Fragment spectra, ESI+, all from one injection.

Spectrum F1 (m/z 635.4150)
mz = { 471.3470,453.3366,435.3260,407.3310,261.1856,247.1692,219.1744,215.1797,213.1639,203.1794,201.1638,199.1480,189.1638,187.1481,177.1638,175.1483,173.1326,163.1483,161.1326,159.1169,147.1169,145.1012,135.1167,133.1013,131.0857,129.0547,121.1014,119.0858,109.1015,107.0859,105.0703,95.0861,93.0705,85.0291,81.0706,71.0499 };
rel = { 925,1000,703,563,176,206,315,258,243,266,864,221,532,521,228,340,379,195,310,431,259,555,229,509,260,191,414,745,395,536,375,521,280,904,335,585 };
annotation = ["C30H47O4+","C30H45O3+","","C29H43O+","","","","C16H23+","","","C15H21+","C15H19+","C14H21+","C14H19+","","C13H19+","C13H17+","","C12H17+","C12H15+","C11H15+","C11H13+","C10H15+","C10H13+","C10H11+","","C9H13+","C9H11+","C8H13+","C8H11+","C8H9+","C7H11+","C7H9+","","C6H9+","C4H7O+"]
ID: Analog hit: Prosaikogenin G | CC1OC(OC2CCC3(C)C(CCC4(C)C3C=CC35OCC6(CCC(C)(C)CC63)C(O)CC45C)C2(C)CO)C(O)C(O)C1O | [M+H]+ | delta +15.9949 | +O. That gives C36H58O9 ([M+H]+). The link is tentative. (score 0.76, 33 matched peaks). Collision energy 27.5.

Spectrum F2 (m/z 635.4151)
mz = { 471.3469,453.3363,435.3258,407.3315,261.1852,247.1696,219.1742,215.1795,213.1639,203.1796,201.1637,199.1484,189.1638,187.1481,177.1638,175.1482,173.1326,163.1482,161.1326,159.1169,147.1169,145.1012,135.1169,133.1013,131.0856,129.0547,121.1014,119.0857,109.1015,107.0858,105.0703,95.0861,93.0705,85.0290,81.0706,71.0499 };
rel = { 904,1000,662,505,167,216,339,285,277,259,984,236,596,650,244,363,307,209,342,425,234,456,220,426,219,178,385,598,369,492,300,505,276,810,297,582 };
annotation = ["C30H47O4+","C30H45O3+","","C29H43O+","","","","C16H23+","","","C15H21+","C15H19+","C14H21+","C14H19+","","C13H19+","C13H17+","","C12H17+","C12H15+","C11H15+","C11H13+","C10H15+","C10H13+","C10H11+","","C9H13+","C9H11+","C8H13+","C8H11+","C8H9+","C7H11+","C7H9+","","C6H9+","C4H7O+"]
ID: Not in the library, but it fragments like Prosaikogenin G (CC1OC(OC2CCC3(C)C(CCC4(C)C3C=CC35OCC6(CCC(C)(C)CC63)C(O)CC45C)C2(C)CO)C(O)C(O)C1O) offset by +15.9949 = +O. So [M+H]+ of C36H58O9. The scaffold is a hypothesis. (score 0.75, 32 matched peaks). Collision energy 27.5.

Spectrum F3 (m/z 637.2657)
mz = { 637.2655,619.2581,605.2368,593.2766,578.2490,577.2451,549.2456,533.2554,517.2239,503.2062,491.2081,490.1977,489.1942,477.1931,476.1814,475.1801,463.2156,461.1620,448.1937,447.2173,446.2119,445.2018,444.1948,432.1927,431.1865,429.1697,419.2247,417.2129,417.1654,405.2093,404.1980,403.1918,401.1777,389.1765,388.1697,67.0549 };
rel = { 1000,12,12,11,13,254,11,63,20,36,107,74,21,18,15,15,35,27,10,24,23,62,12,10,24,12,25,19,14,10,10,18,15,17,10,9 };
annotation = ["C36H37N4O7+ precursor","C36H35N4O6+","","C35H37N4O5+","","C34H33N4O5+","","","","","","C27H28N3O6+","C30H25N4O3+","","C26H26N3O6+","C34H23N2O+","","","","C28H31O5+","C31H28NO2+","","","","","C27H25O5+","C28H27N4+","C21H29N4O5+","","","","","C27H21N4+","","",""]
ID: C36H37N4O7+; most likely C36H36N4O7 as [M+H]+. No structure assigned. Collision energy 27.5.
Ranked candidates for C36H36N4O7 [M+H]+: 0.10 C=CC1=C(C)C2=NC1=CC1=NC(=CC3=NC4=C(C5=NC(=C2)C(C)C5CCC(=O)OC)C(O)(C(=O)OC)OC(=O)C4=C3C)C(CC)=C1C; 0.90 other

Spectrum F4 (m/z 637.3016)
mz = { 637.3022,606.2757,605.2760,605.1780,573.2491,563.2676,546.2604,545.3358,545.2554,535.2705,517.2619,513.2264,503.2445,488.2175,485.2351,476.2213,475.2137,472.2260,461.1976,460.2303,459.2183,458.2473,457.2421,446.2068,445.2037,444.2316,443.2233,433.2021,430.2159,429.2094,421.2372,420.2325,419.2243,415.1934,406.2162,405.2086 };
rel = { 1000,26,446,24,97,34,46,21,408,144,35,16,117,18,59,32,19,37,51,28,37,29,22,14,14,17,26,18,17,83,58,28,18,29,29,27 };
annotation = ["C37H41N4O6+ precursor","","C36H37N4O5+","","C35H33N4O4+","C34H35N4O4+","","","C34H33N4O3+","C33H35N4O3+","C33H33N4O2+","","","C28H30N3O5+","","","","","","","","","","","","","","","","C29H25N4+","","C30H30NO+","","C28H23N4+","",""]
ID: C37H41N4O6+; most likely C37H40N4O6 as [M+H]+. No structure assigned. Collision energy 27.5.
Ranked candidates for C37H40N4O6 [M+H]+: 0.23 C=Cc1c(C)c2cc3[nH]c(cc4nc(c(CC(=O)OC)c5nc(cc1[nH]2)C(C)=C5C(=O)OC)C(CCC(=O)OC)C4C)c(C)c3C=C; 0.77 other

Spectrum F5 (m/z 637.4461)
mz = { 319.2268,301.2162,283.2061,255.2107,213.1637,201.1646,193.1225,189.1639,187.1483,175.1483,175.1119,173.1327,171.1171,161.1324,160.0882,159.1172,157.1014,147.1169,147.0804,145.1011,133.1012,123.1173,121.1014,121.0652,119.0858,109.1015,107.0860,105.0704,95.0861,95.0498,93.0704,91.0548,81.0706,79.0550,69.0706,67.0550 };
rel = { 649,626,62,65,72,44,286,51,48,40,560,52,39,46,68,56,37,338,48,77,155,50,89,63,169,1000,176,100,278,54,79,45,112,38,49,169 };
annotation = ["C20H31O3+","C20H29O2+","C20H27O+","C19H27+","C16H21+","C15H21+","C12H17O2+","C14H21+","C14H19+","C13H19+","C12H15O+","C13H17+","","C12H17+","","C12H15+","","C11H15+","C10H11O+","C11H13+","C10H13+","C9H15+","C9H13+","C8H9O+","C9H11+","C8H13+","C8H11+","C8H9+","C7H11+","C6H7O+","C7H9+","C7H7+","C6H9+","","C5H9+","C5H7+"]
ID: The ion is C40H61O6+. Collision energy 27.5.

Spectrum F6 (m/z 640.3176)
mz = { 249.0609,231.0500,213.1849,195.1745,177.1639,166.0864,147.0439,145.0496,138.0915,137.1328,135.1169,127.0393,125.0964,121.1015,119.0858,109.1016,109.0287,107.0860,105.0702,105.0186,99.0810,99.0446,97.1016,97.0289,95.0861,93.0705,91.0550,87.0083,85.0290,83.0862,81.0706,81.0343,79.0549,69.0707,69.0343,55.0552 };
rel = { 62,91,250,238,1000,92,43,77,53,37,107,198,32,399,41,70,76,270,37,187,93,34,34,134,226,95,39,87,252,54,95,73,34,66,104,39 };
annotation = ["C9H13O8+","C9H11O7+","C13H25O2+","C13H23O+","C13H21+","C9H12NO2+","C9H7O2+","C6H9O4+","","","C10H15+","C6H7O3+","","C9H13+","C9H11+","C8H13+","C6H5O2+","C8H11+","","C3H5O4+","C6H11O+","","","C5H5O2+","C7H11+","C7H9+","","C3H3O3+","C4H5O2+","C6H11+","C6H9+","C5H5O+","","C5H9+","C4H5O+",""]
ID: C28H50NO15+; most likely C28H46O15 as [M+NH4]+. No structure assigned. Collision energy 27.5.

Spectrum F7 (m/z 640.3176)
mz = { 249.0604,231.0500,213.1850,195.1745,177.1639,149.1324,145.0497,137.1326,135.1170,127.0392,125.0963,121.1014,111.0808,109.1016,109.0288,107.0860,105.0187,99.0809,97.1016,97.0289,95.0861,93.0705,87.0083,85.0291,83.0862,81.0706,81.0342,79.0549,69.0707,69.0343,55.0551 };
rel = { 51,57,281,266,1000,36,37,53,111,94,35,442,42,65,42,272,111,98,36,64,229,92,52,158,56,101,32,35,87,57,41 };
annotation = ["C9H13O8+","C9H11O7+","C13H25O2+","C13H23O+","C13H21+","","","C10H17+","C10H15+","C6H7O3+","","C9H13+","C7H11O+","C8H13+","C6H5O2+","C8H11+","C3H5O4+","C6H11O+","","C5H5O2+","C7H11+","C7H9+","C3H3O3+","C4H5O2+","C6H11+","C6H9+","","","C5H9+","C4H5O+","C4H7+"]
ID: C28H50NO15+; most likely C28H46O15 as [M+NH4]+. No structure assigned. Likely class: Prenol lipids. Collision energy 27.5.

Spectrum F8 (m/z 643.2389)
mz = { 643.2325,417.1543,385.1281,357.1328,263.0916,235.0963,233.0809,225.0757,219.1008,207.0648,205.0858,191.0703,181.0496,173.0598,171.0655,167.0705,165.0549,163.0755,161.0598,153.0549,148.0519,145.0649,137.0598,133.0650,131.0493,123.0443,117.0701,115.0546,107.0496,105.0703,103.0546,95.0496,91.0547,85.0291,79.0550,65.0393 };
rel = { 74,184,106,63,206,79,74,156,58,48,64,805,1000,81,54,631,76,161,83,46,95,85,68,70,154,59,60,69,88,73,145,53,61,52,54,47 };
annotation = ["C33H39O13+ precursor","C22H25O8+","C21H21O7+","C20H21O6+","C14H15O5+","C13H15O4+","C13H13O4+","C11H13O5+","","C11H11O4+","C12H13O3+","C11H11O3+","C9H9O4+","C11H9O2+","","C9H11O3+","C9H9O3+","C10H11O2+","C10H9O2+","C8H9O3+","","C10H9O+","C8H9O2+","C9H9O+","C9H7O+","C7H7O2+","","","C7H7O+","","C8H7+","","","","",""]
ID: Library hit: HDPP-syringaresinol; C33H38O13; [M+H]+; O1CC2C(c3cc(OC)c(OC(CO)C(=O)c4cc(OC)c(O)c(OC)c4)c(OC)c3)OCC2C1c1cc(OC)c(O)c(OC)c1. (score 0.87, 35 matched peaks). Collision energy 27.5.

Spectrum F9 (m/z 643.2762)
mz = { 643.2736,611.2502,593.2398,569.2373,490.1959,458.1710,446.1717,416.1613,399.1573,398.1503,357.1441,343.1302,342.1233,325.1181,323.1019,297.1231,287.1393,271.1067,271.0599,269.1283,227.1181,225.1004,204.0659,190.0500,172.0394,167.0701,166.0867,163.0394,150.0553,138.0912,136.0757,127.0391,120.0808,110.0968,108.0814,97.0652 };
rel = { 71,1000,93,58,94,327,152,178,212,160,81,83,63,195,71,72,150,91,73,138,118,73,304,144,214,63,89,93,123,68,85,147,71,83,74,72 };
annotation = ["C35H39N4O8+ precursor","C34H35N4O7+","C34H33N4O6+","","","C26H24N3O5+","C25H24N3O5+","C24H22N3O4+","C21H23N2O6+","C24H20N3O3+","C19H21N2O5+","","","C18H17N2O4+","","C17H17N2O3+","C16H19N2O3+","","","C16H17N2O2+","C14H15N2O+","","C11H10NO3+","C10H8NO3+","C10H6NO2+","","C9H12NO2+","","","C8H12NO+","C8H10NO+","","","","",""]
ID: Tentative: Ep-PxB-6 (C35H38N4O8, [M+H]+), C=CC1=C(C)C(=Cc2[nH]c(C3c4[nH]c(Cc5[nH]c(C=O)c(C)c5CCO)c(C)c4C(=O)C3C(=O)OC)c(CCC(=O)O)c2C)NC1=O, or a close isomer. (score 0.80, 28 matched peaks). Collision energy 27.5.

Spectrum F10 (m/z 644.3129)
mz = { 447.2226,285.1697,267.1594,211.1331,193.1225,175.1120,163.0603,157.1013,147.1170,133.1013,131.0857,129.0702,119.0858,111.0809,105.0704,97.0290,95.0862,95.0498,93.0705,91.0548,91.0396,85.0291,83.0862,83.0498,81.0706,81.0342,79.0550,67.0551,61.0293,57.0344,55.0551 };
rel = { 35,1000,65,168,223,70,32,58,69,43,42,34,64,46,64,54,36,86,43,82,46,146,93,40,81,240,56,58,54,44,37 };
annotation = ["","C15H25O5+","C15H23O4+","C12H19O3+","C12H17O2+","C12H15O+","","C12H13+","C11H15+","C10H13+","C10H11+","","C9H11+","C7H11O+","C8H9+","C5H5O2+","","C6H7O+","C7H9+","C7H7+","C3H7O3+","C4H5O2+","C6H11+","C5H7O+","C6H9+","C5H5O+","C6H7+","C5H7+","C2H5O2+","C3H5O+",""]
ID: C27H50NO16+; most likely C27H46O16 as [M+NH4]+. No structure assigned. Collision energy 27.5.

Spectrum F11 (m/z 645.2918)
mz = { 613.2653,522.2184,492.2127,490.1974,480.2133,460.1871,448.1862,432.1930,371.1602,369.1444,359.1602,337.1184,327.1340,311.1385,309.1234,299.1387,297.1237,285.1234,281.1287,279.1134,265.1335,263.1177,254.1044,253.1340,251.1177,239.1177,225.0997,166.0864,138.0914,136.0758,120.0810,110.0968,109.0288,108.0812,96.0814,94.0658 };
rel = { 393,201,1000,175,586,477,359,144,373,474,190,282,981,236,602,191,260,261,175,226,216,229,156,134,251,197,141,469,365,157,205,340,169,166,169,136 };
annotation = ["C34H37N4O7+","","C27H30N3O6+","C27H28N3O6+","C26H30N3O6+","C26H26N3O5+","C25H26N3O5+","C25H26N3O4+","C20H23N2O5+","C20H21N2O5+","C19H23N2O5+","C19H17N2O4+","C18H19N2O4+","","C18H17N2O3+","C17H19N2O3+","C17H17N2O3+","C16H17N2O3+","C17H17N2O2+","C17H15N2O2+","C17H17N2O+","C17H15N2O+","","C16H17N2O+","C16H15N2O+","C15H15N2O+","C9H13N4O3+","C9H12NO2+","C8H12NO+","C8H10NO+","C8H10N+","C7H12N+","C6H5O2+","C7H10N+","C6H10N+","C6H8N+"]
ID: C35H41N4O8+; most likely C35H40N4O8 as [M+H]+. No structure assigned. Collision energy 27.5.
Ranked candidates for C35H40N4O8 [M+H]+: 0.30 C=CC1=C(C)C(CC2=NC(=C3c4[nH]c(Cc5[nH]c(C=O)c(C)c5CCO)c(C)c4C(=O)C3C(=O)OC)C(CCC(=O)O)C2C)NC1=O; 0.70 other

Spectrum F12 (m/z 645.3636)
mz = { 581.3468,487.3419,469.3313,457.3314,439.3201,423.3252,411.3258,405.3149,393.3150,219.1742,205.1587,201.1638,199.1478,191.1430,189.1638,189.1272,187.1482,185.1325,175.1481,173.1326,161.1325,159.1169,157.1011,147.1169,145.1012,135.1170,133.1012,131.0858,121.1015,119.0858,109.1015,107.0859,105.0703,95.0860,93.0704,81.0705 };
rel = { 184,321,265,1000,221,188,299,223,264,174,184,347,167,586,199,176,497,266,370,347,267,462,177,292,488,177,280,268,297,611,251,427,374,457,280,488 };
annotation = ["C35H49O7+","C30H47O5+","C30H45O4+","C29H45O4+","C29H43O3+","C29H43O2+","C28H43O2+","C29H41O+","C28H41O+","C15H23O+","C14H21O+","C15H21+","C15H19+","C13H19O+","C14H21+","C13H17O+","C14H19+","C14H17+","C13H19+","C13H17+","C12H17+","C12H15+","C12H13+","C11H15+","C11H13+","C10H15+","C10H13+","C10H11+","C9H13+","C9H11+","C8H13+","C8H11+","C8H9+","C7H11+","C7H9+","C6H9+"]
ID: The ion is C36H53O10+. Collision energy 27.5.

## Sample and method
Species named by the depositors: Solidago canadensis
Acquired on: Q Exactive
Dataset: Reference metabolome of Solidago canadensis, several tissues, redundant spectra removed
